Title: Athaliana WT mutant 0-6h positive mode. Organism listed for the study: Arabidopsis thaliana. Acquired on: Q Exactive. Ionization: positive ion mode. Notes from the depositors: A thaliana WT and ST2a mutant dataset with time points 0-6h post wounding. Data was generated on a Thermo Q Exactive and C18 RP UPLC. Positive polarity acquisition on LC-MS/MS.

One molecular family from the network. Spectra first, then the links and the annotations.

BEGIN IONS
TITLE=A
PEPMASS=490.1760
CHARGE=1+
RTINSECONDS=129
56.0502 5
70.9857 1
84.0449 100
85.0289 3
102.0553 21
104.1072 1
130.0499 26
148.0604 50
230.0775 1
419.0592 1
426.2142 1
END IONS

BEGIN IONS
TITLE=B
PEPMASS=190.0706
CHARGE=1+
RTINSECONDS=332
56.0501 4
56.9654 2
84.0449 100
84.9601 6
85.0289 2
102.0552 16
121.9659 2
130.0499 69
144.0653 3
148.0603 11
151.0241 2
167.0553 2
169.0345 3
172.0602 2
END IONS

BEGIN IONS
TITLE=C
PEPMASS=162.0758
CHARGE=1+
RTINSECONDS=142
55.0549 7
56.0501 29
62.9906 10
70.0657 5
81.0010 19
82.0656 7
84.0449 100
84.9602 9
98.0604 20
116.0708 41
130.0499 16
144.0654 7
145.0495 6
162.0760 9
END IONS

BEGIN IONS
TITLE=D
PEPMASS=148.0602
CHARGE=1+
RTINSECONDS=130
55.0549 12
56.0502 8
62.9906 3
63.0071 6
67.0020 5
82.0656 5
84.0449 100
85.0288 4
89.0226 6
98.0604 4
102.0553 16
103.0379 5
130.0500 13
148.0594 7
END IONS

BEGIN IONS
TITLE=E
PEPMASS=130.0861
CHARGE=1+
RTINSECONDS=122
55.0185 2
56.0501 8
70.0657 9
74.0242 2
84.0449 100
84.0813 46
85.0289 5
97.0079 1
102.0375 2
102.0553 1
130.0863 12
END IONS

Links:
A vs B: delta m/z 300.1054, +C10H20O10
B vs E: delta m/z 59.9845, +CO3
C vs E: delta m/z 31.9897, +O2
C vs D: delta m/z 14.0156, +CH2

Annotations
B: C7H11NO5, seen as [M+H]+. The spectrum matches N-acetyl-dl-glutamic acid, CC(=O)NC(CCC(=O)O)C(=O)O (MSI level 2). Compound class: Organic acids and derivatives / Carboxylic acids and derivatives.
A: Precursor ion composition C17H32NO15+; no structure assigned.
E: C6H12NO2+; most likely C6H11NO2 as [M+H]+. No structure assigned. Class: Carboxylic acids and derivatives.
C: Fragments: 144.0654 C6H10NO3+, 130.0499 C5H8NO3+, 116.0708 C5H10NO2+, 98.0604 C5H8NO+, 84.0449 C4H6NO+, 56.0501 C3H6N+. C6H12NO4+; most likely C6H11NO4 as [M+H]+. No structure assigned. Class: Carboxylic acids and derivatives. Estimated probability 0.99.
D: [M+H]+ of C5H9NO4. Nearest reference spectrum glutamic acid, NC(CCC(=O)O)C(=O)O; the fit is partial, so an isomer is as likely. Compound class: Organic acids and derivatives / Carboxylic acids and derivatives.
